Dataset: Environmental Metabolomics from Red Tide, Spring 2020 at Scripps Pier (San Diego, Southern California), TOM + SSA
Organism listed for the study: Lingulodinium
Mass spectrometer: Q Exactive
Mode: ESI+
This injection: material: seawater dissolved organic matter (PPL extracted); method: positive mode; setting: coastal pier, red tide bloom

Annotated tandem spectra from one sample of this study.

{"id": "F1", "selected_ion_mz": 394.2221, "precursor_charge": "1+", "rt_seconds": 510, "peaks": [[127.0754,4,"C7H11O2+"],[177.0546,3],[191.0701,4,"C11H11O3+"],[201.0910,4],[205.1222,6,"C13H17O2+"],[213.0908,5,"C14H13O2+"],[217.1221,3],[219.1014,27,"C13H15O3+"],[227.1064,3],[231.1013,11,"C14H15O3+"],[231.1377,6,"C15H19O2+"],[233.1170,12,"C14H17O3+"],[241.1222,4],[243.1378,9,"C16H19O2+"],[245.1169,5,"C15H17O3+"],[257.1533,10,"C17H21O2+"],[259.1327,33,"C16H19O3+"],[261.1119,39,"C15H17O4+"],[267.1376,7,"C18H19O2+"],[285.1483,35,"C18H21O3+"],[287.1275,83],[299.1637,9],[303.1588,42,"C18H23O4+ (loss of C3H9NO2)"],[327.1588,12,"C20H23O4+ (loss of CH9NO2)"],[345.1694,100,"C20H25O5+ (loss of CH7NO)"],[377.1961,3]]}
Interpretation: C21H32NO6+; most likely C21H28O6 as [M+NH4]+. No structure assigned.

{"id": "F2", "selected_ion_mz": 223.1328, "precursor_charge": "1+", "rt_seconds": 511, "peaks": [[79.0548,6,"C6H7+"],[81.0705,6,"C6H9+"],[91.0547,6,"C7H7+"],[93.0704,13,"C7H9+"],[95.0496,15,"C6H7O+"],[95.0860,3,"C7H11+"],[105.0702,6,"C8H9+"],[107.0859,14,"C8H11+"],[109.0652,4,"C7H9O+"],[117.0701,3,"C9H9+"],[119.0857,8,"C9H11+"],[121.0650,13,"C8H9O+"],[121.1014,19,"C9H13+"],[131.0856,8],[133.0649,7,"C9H9O+ (loss of C4H10O2)"],[135.0806,7,"C9H11O+ (loss of C4H8O2)"],[135.1169,41,"C10H15+ (loss of C3H4O3)"],[145.1012,22,"C11H13+ (loss of C2H6O3)"],[149.0607,5],[149.0961,29],[163.0755,4],[163.1117,100,"C11H15O+ (loss of C2H4O2)"],[191.0697,3],[191.1066,89,"C12H15O2+ (loss of CH4O)"],[205.1222,5,"C13H17O2+ (loss of H2O)"],[223.1321,17,"precursor"]]}
Interpretation: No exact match. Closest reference: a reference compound, CCC1CC2C(=O)CCC2C(C(=O)N=C(C(=O)O)C(C)CC)C1 ([M+H]+ 322.2013), shifted by -99.0684 (-C5H9NO). So [M+H]+ of C13H18O3. Most simply a valine-size residue removed, position undetermined. The link is tentative.

{"id": "F3", "selected_ion_mz": 345.1697, "precursor_charge": "1+", "rt_seconds": 512, "peaks": [[81.0705,17,"C6H9+"],[121.0650,25,"C8H9O+"],[131.0856,17,"C10H11+"],[149.0961,17,"C10H13O+"],[161.0961,16,"C11H13O+"],[173.0961,91,"C12H13O+"],[201.0910,26,"C13H13O2+"],[205.1222,22,"C13H17O2+"],[219.1014,55,"C13H15O3+"],[231.1017,21,"C14H15O3+"],[231.1375,17,"C15H19O2+"],[233.1171,38,"C14H17O3+"],[240.2319,32],[241.2355,42],[242.2384,89],[243.1378,18,"C16H19O2+"],[257.1540,30,"C17H21O2+ (loss of C3H4O3)"],[259.1327,65,"C16H19O3+ (loss of C4H6O2)"],[261.1120,51,"C15H17O4+ (loss of C5H8O)"],[267.1382,28,"C18H19O2+ (loss of C2H6O3)"],[285.1482,74,"C18H21O3+ (loss of C2H4O2)"],[287.1277,100,"C17H19O4+ (loss of C3H6O)"],[295.1332,16,"C19H19O3+ (loss of CH6O2)"],[299.1641,43,"C19H23O3+ (loss of CH2O2)"],[303.1590,41,"C18H23O4+ (loss of C2H2O)"],[313.1727,17],[327.1594,33,"C20H23O4+ (loss of H2O)"],[345.1691,67,"precursor"]]}
Interpretation: The ion is C20H25O5+.

{"id": "F4", "selected_ion_mz": 361.2007, "precursor_charge": "1+", "rt_seconds": 512, "peaks": [[81.0704,6,"C6H9+"],[91.0547,6,"C7H7+"],[93.0704,7,"C7H9+"],[95.0860,6,"C7H11+"],[105.0702,7,"C8H9+"],[119.0858,9,"C9H11+"],[121.1014,5,"C9H13+"],[131.0856,6,"C10H11+"],[133.1013,5,"C10H13+"],[143.0853,5,"C11H11+"],[145.1012,10,"C11H13+"],[149.0597,8,"C9H9O2+"],[157.1012,7,"C12H13+"],[173.0960,5,"C12H13O+"],[183.1169,6,"C14H15+"],[191.0703,8,"C11H11O3+"],[223.1480,6,"C17H19+"],[227.1065,6,"C15H15O2+"],[231.1015,9,"C14H15O3+"],[265.1588,8,"C19H21O+ (loss of C2H8O4)"],[269.1535,47,"C18H21O2+ (loss of C3H8O3)"],[273.1122,11,"C16H17O4+ (loss of C5H12O)"],[283.1689,13,"C19H23O2+ (loss of C2H6O3)"],[287.1639,50,"C18H23O3+ (loss of C3H6O2)"],[293.1536,10,"C20H21O2+ (loss of CH8O3)"],[311.1638,28,"C20H23O3+ (loss of CH6O2)"],[329.1745,100,"C20H25O4+ (loss of CH4O)"],[361.2002,37,"precursor"]]}
Interpretation: The ion is C21H29O5+.

{"id": "F5", "selected_ion_mz": 411.2375, "precursor_charge": "1+", "rt_seconds": 513, "peaks": [[83.0497,4,"C5H7O+"],[95.0496,3],[115.0756,5,"C6H11O2+"],[121.1013,4],[125.0598,19,"C7H9O2+"],[143.0703,8,"C7H11O3+"],[145.1012,3],[149.0597,5,"C9H9O2+"],[157.1012,4,"C12H13+"],[163.1117,31,"C11H15O+"],[181.1222,100,"C11H17O2+"],[191.0702,3],[223.0958,4],[245.1169,4],[269.1535,4],[273.1118,5],[283.1686,3],[287.1635,3],[311.1638,6,"C20H23O3+"],[329.1743,10],[347.1843,5],[361.2008,8,"C21H29O5+ (loss of CH6O2)"]]}
Interpretation: C22H35O7+; most likely C22H34O7 as [M+H]+. No structure assigned.

{"id": "F6", "selected_ion_mz": 396.2380, "precursor_charge": "1+", "rt_seconds": 513, "peaks": [[93.0703,18,"C7H9+"],[119.0857,29,"C9H11+"],[137.0961,25,"C9H13O+"],[145.1011,19,"C11H13+"],[149.0596,91,"C9H9O2+"],[191.0701,58,"C11H11O3+"],[203.1064,30,"C13H15O2+"],[221.1165,28],[223.0955,25],[223.1478,25],[227.1069,27],[245.1170,20],[255.1013,32],[263.1277,29,"C15H19O4+"],[265.1587,47,"C19H21O+"],[269.1533,34,"C18H21O2+"],[273.1119,48],[287.1277,41],[293.1532,100,"C20H21O2+"],[295.1537,38,"C16H23O5+"],[305.1378,23],[311.1638,63,"C20H23O3+ (loss of CH11NO3)"],[323.1485,21],[325.1795,55],[329.1742,41],[343.1900,33],[361.2006,96,"C21H29O5+ (loss of H2O + NH3)"],[379.2114,61,"C21H31O6+ (loss of NH3)"]]}
Interpretation: C21H34NO6+; most likely C21H30O6 as [M+NH4]+. No structure assigned.

{"id": "F7", "selected_ion_mz": 375.2163, "precursor_charge": "1+", "rt_seconds": 515, "peaks": [[93.0703,5,"C7H9+"],[111.0807,5,"C7H11O+"],[115.0756,21,"C6H11O2+"],[119.0857,7,"C9H11+"],[123.0442,7,"C7H7O2+"],[131.0856,7,"C10H11+"],[139.0753,6,"C8H11O2+"],[143.0703,25,"C7H11O3+"],[145.1012,10,"C11H13+"],[157.1011,34,"C12H13+"],[170.1176,5],[183.1168,4,"C14H15+"],[185.0960,21,"C13H13O+"],[197.0807,5,"C10H13O4+"],[217.1221,39,"C14H17O2+"],[223.1478,7,"C17H19+"],[237.1636,4,"C18H21+"],[243.1378,5,"C16H19O2+"],[247.1483,5,"C19H19+"],[265.0803,5],[265.1585,17,"C19H21O+"],[269.1533,67,"C18H21O2+"],[283.1687,16],[293.1534,18,"C20H21O2+ (loss of C2H10O3)"],[311.1639,100,"C20H23O3+ (loss of C2H8O2)"],[315.1949,11],[343.1901,37,"C21H27O4+ (loss of CH4O)"],[375.2146,11,"precursor"]]}
Interpretation: The ion is C22H31O5+.

{"id": "F8", "selected_ion_mz": 361.2007, "precursor_charge": "1+", "rt_seconds": 519, "peaks": [[81.0705,4,"C6H9+"],[91.0547,4],[93.0704,4,"C7H9+"],[105.0702,5,"C8H9+"],[119.0857,6,"C9H11+"],[131.0855,4,"C10H11+"],[133.1012,4,"C10H13+"],[145.1012,8,"C11H13+"],[149.0597,8,"C9H9O2+"],[157.1012,6,"C12H13+"],[163.0753,5,"C10H11O2+"],[173.0961,5,"C12H13O+"],[183.1168,4,"C14H15+"],[191.0703,6,"C11H11O3+"],[223.1479,6,"C17H19+"],[227.1068,6,"C15H15O2+"],[231.1015,9,"C14H15O3+"],[237.1636,4,"C18H21+"],[243.1379,5,"C16H19O2+"],[265.1587,10,"C19H21O+ (loss of C2H8O4)"],[269.1534,47,"C18H21O2+ (loss of C3H8O3)"],[273.1120,10,"C16H17O4+ (loss of C5H12O)"],[283.1689,13,"C19H23O2+ (loss of C2H6O3)"],[287.1639,50,"C18H23O3+ (loss of C3H6O2)"],[293.1534,9,"C20H21O2+ (loss of CH8O3)"],[311.1638,27,"C20H23O3+ (loss of CH6O2)"],[329.1746,100,"C20H25O4+ (loss of CH4O)"],[361.2003,37,"precursor"]]}
Interpretation: The ion is C21H29O5+.

{"id": "F9", "selected_ion_mz": 411.2376, "precursor_charge": "1+", "rt_seconds": 519, "peaks": [[83.0497,3],[115.0756,6,"C6H11O2+"],[121.1014,4],[123.0806,3],[125.0598,18,"C7H9O2+"],[133.1012,3],[143.0703,8,"C7H11O3+"],[149.0597,8,"C9H9O2+"],[157.1011,6,"C12H13+"],[163.1116,30,"C11H15O+"],[181.1222,100,"C11H17O2+"],[191.0700,5,"C11H11O3+"],[217.1221,4],[223.0957,3],[245.1169,3],[269.1532,5],[273.1116,5],[283.1688,5],[287.1637,4],[293.1527,3],[301.1792,3],[311.1638,7,"C20H23O3+"],[329.1743,12],[347.1846,8],[361.2007,12,"C21H29O5+ (loss of CH6O2)"],[379.2115,4]]}
Interpretation: C22H35O7+; most likely C22H34O7 as [M+H]+. No structure assigned.

{"id": "F10", "selected_ion_mz": 396.2379, "precursor_charge": "1+", "rt_seconds": 520, "peaks": [[119.0857,27,"C9H11+"],[137.0961,23,"C9H13O+"],[149.0597,85,"C9H9O2+"],[191.0702,53,"C11H11O3+"],[203.1065,28,"C13H15O2+"],[221.1167,26,"C13H17O3+"],[223.0956,23],[223.1479,25],[227.1070,25],[245.1170,19],[255.1016,32],[263.1276,30,"C15H19O4+"],[265.1586,47,"C19H21O+"],[269.1532,32,"C18H21O2+"],[273.1119,47],[283.1689,16,"C19H23O2+"],[287.1278,43],[287.1638,19,"C18H23O3+"],[293.1533,100,"C20H21O2+"],[295.1539,39,"C16H23O5+"],[305.1381,23],[311.1638,67,"C20H23O3+ (loss of CH11NO3)"],[323.1486,21,"C17H23O6+ (loss of C4H11N)"],[325.1796,55,"C21H25O3+ (loss of H9NO3)"],[329.1743,42],[343.1901,36,"C21H27O4+ (loss of 2 H2O + NH3)"],[361.2007,98,"C21H29O5+ (loss of H2O + NH3)"],[379.2116,66,"C21H31O6+ (loss of NH3)"]]}
Interpretation: C21H34NO6+; most likely C21H30O6 as [M+NH4]+. No structure assigned.

{"id": "F11", "selected_ion_mz": 343.1901, "precursor_charge": "1+", "rt_seconds": 523, "peaks": [[119.0857,6,"C9H11+"],[131.0855,3],[143.0858,3],[145.1012,7,"C11H13+"],[149.0597,3],[157.1011,6,"C12H13+"],[181.1010,3],[183.1168,4],[195.1167,4,"C15H15+"],[223.1479,6,"C17H19+"],[237.1638,4],[240.2319,12],[243.1378,6,"C16H19O2+"],[247.1485,4,"C19H19+ (loss of C2H8O4)"],[265.1586,17,"C19H21O+ (loss of C2H6O3)"],[269.1534,96,"C18H21O2+ (loss of C3H6O2)"],[283.1689,6,"C19H23O2+ (loss of C2H4O2)"],[293.1533,19,"C20H21O2+ (loss of CH6O2)"],[311.1639,100,"C20H23O3+ (loss of CH4O)"],[343.1896,23,"precursor"]]}
Interpretation: The ion is C21H27O4+.

{"id": "F12", "selected_ion_mz": 411.2373, "precursor_charge": "1+", "rt_seconds": 525, "peaks": [[83.0497,4],[115.0755,5,"C6H11O2+"],[121.1013,3],[123.0805,3],[125.0598,17,"C7H9O2+"],[143.0702,7,"C7H11O3+"],[149.0597,7,"C9H9O2+"],[157.1011,6,"C12H13+"],[163.1116,29,"C11H15O+"],[181.1221,100,"C11H17O2+"],[191.0701,4],[217.1221,4],[269.1533,4],[273.1116,4],[283.1689,5,"C19H23O2+"],[287.1640,4],[301.1793,3],[311.1638,7,"C20H23O3+"],[329.1743,12],[347.1847,7],[361.2007,12,"C21H29O5+ (loss of CH6O2)"],[379.2113,4]]}
Interpretation: C22H35O7+; most likely C22H34O7 as [M+H]+. No structure assigned.

{"id": "F13", "selected_ion_mz": 361.2006, "precursor_charge": "1+", "rt_seconds": 525, "peaks": [[81.0704,5,"C6H9+"],[91.0547,5,"C7H7+"],[93.0703,5,"C7H9+"],[105.0701,6,"C8H9+"],[119.0857,6,"C9H11+"],[121.1013,4,"C9H13+"],[131.0855,5,"C10H11+"],[133.1012,5,"C10H13+"],[145.1012,9,"C11H13+"],[149.0598,8,"C9H9O2+"],[157.1011,6,"C12H13+"],[173.0960,5,"C12H13O+"],[183.1167,4,"C14H15+"],[191.0702,7,"C11H11O3+"],[223.1480,6,"C17H19+"],[227.1065,6,"C15H15O2+"],[231.1014,8,"C14H15O3+"],[243.1379,5,"C16H19O2+"],[265.1586,10,"C19H21O+ (loss of C2H8O4)"],[269.1534,48,"C18H21O2+ (loss of C3H8O3)"],[273.1119,10,"C16H17O4+ (loss of C5H12O)"],[283.1688,12],[287.1639,48,"C18H23O3+ (loss of C3H6O2)"],[293.1532,9,"C20H21O2+ (loss of CH8O3)"],[301.1789,5],[311.1638,28],[329.1745,100,"C20H25O4+ (loss of CH4O)"],[361.2006,36,"precursor"]]}
Interpretation: The ion is C21H29O5+.

{"id": "F14", "selected_ion_mz": 398.2169, "precursor_charge": "1+", "rt_seconds": 526, "peaks": [[129.0911,5,"C7H13O2+"],[177.0910,3],[191.0701,10,"C11H11O3+"],[205.0858,12,"C12H13O3+"],[233.0809,4],[243.1378,4],[247.1327,16,"C15H19O3+"],[257.2109,9,"C15H29O3+"],[261.1483,6,"C16H21O3+"],[271.1336,7,"C17H19O3+"],[275.1275,42],[289.1432,36,"C17H21O4+"],[307.1540,4],[317.1382,83,"C18H21O5+ (loss of C2H11NO2)"],[349.1644,100,"C19H25O6+ (loss of CH7NO)"],[381.1851,3]]}
Interpretation: C20H32NO7+; most likely C20H28O7 as [M+NH4]+. No structure assigned.

{"id": "F15", "selected_ion_mz": 359.1853, "precursor_charge": "1+", "rt_seconds": 528, "peaks": [[79.0548,16,"C6H7+"],[81.0705,13,"C6H9+"],[91.0547,16,"C7H7+"],[93.0704,23,"C7H9+"],[105.0703,16,"C8H9+"],[117.0701,17,"C9H9+"],[119.0858,13,"C9H11+"],[121.0650,12,"C8H9O+"],[121.1013,18,"C9H13+"],[131.0856,14,"C10H11+"],[133.1012,13,"C10H13+"],[135.0805,13,"C9H11O+"],[145.1011,12,"C11H13+"],[149.0597,14,"C9H9O2+"],[149.0961,22,"C10H13O+"],[161.0961,18,"C11H13O+"],[173.0961,100,"C12H13O+"],[199.1117,18,"C14H15O+"],[217.0858,22,"C13H13O3+"],[239.1429,25,"C17H19O+"],[253.1585,12,"C18H21O+"],[267.1380,16,"C18H19O2+ (loss of C3H8O3)"],[281.1535,57,"C19H21O2+ (loss of C2H6O3)"],[285.1485,14,"C18H21O3+ (loss of C3H6O2)"],[299.1641,51,"C19H23O3+ (loss of C2H4O2)"],[309.1483,63,"C20H21O3+ (loss of CH6O2)"],[327.1590,34,"C20H23O4+ (loss of CH4O)"],[359.1833,22,"precursor"]]}
Interpretation: The ion is C21H27O5+.

{"id": "F16", "selected_ion_mz": 394.2214, "precursor_charge": "1+", "rt_seconds": 529, "peaks": [[81.0704,3],[91.0548,4,"C7H7+"],[93.0704,4],[105.0703,4,"C8H9+"],[107.0859,4,"C8H11+"],[119.0858,4],[131.0857,3],[133.1013,3],[145.1013,3],[173.0962,5,"C12H13O+"],[174.0995,5],[191.0703,11,"C11H11O3+"],[219.0656,3],[257.1534,10,"C17H21O2+"],[259.1326,3],[271.1692,5,"C18H23O2+"],[281.1536,6,"C19H21O2+"],[285.1484,13,"C18H21O3+"],[287.1279,7],[299.1641,86,"C19H23O3+ (loss of C2H9NO3)"],[303.1588,12,"C18H23O4+ (loss of C3H9NO2)"],[327.1590,79,"C20H23O4+ (loss of CH9NO2)"],[330.1776,5],[345.1696,100,"C20H25O5+ (loss of CH7NO)"],[359.1850,3],[362.2044,3],[377.1963,5,"C21H29O6+ (loss of NH3)"]]}
Interpretation: C21H32NO6+; most likely C21H28O6 as [M+NH4]+. No structure assigned.

{"id": "F17", "selected_ion_mz": 411.2375, "precursor_charge": "1+", "rt_seconds": 531, "peaks": [[83.0497,4,"C5H7O+"],[115.0756,5,"C6H11O2+"],[121.1013,4],[123.0806,3],[125.0598,18,"C7H9O2+"],[133.1012,3],[143.0703,7,"C7H11O3+"],[145.1011,3],[149.0597,8,"C9H9O2+"],[157.1010,7,"C12H13+"],[163.1116,29,"C11H15O+"],[181.1222,100,"C11H17O2+"],[191.0701,5,"C11H11O3+"],[217.1220,4],[269.1534,4],[273.1116,5],[283.1689,5,"C19H23O2+"],[287.1638,5],[301.1790,3],[311.1638,7,"C20H23O3+"],[329.1744,13],[347.1851,8,"C20H27O5+ (loss of C2H8O2)"],[361.2007,13,"C21H29O5+ (loss of CH6O2)"],[379.2115,4,"C21H31O6+ (loss of CH4O)"]]}
Interpretation: C22H35O7+; most likely C22H34O7 as [M+H]+. No structure assigned.

{"id": "F18", "selected_ion_mz": 328.2480, "precursor_charge": "1+", "rt_seconds": 532, "peaks": [[81.0705,6],[95.0860,6],[98.0604,3],[98.0968,3],[99.0809,5],[123.0806,5,"C8H11O+"],[140.1070,29,"C8H14NO+"],[141.0910,5],[149.0597,3],[158.1175,100,"C8H16NO2+"],[176.1281,42,"C8H18NO3+"],[310.2368,12],[328.2482,32,"precursor"]]}
Interpretation: [M+H]+ of C18H33NO4; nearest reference CC(C)CC1NC(=O)CCCCCCCC(C)OC(=O)CC1O, or a close isomer.

{"id": "F19", "selected_ion_mz": 377.1961, "precursor_charge": "1+", "rt_seconds": 532, "peaks": [[79.0548,6,"C6H7+"],[81.0704,7,"C6H9+"],[91.0547,7,"C7H7+"],[93.0703,8,"C7H9+"],[95.0859,6,"C7H11+"],[105.0702,8,"C8H9+"],[107.0859,7,"C8H11+"],[109.0651,6,"C7H9O+"],[117.0701,6,"C9H9+"],[119.0857,7,"C9H11+"],[131.0855,8,"C10H11+"],[133.1013,7,"C10H13+"],[143.0855,5,"C11H11+"],[145.1012,6,"C11H13+"],[157.1012,6,"C12H13+"],[163.1116,5,"C11H15O+"],[173.0961,7,"C12H13O+"],[191.0703,5,"C11H11O3+"],[229.1223,7,"C15H17O2+"],[257.1534,15,"C17H21O2+"],[271.1687,9],[281.1535,9,"C19H21O2+ (loss of C2H8O4)"],[285.1484,14,"C18H21O3+ (loss of C3H8O3)"],[299.1640,100,"C19H23O3+ (loss of C2H6O3)"],[303.1588,12,"C18H23O4+ (loss of C3H6O2)"],[327.1589,77,"C20H23O4+ (loss of CH6O2)"],[345.1693,45,"C20H25O5+ (loss of CH4O)"],[377.1926,11,"precursor"]]}
Interpretation: C21H29O6+; most likely C21H28O6 as [M+H]+. No structure assigned.

{"id": "F20", "selected_ion_mz": 326.2688, "precursor_charge": "1+", "rt_seconds": 532, "peaks": [[80.0501,15,"C5H6N+"],[81.0705,8,"C6H9+"],[82.0657,47,"C5H8N+"],[83.0861,7,"C6H11+"],[91.0547,4,"C7H7+"],[93.0704,7,"C7H9+"],[94.0656,15,"C6H8N+"],[95.0496,4],[95.0860,4,"C7H11+"],[97.1016,9,"C7H13+"],[110.0604,22,"C6H8NO+"],[112.0760,13,"C6H10NO+"],[119.0858,6,"C9H11+"],[181.1587,39,"C12H21O+"],[278.2477,5,"C18H32NO+ (loss of CH4O2)"],[290.2478,12,"C19H32NO+ (loss of 2 H2O)"],[308.2583,100,"C19H34NO2+ (loss of H2O)"],[326.2683,5,"precursor"]]}
Interpretation: The ion is C19H36NO3+.
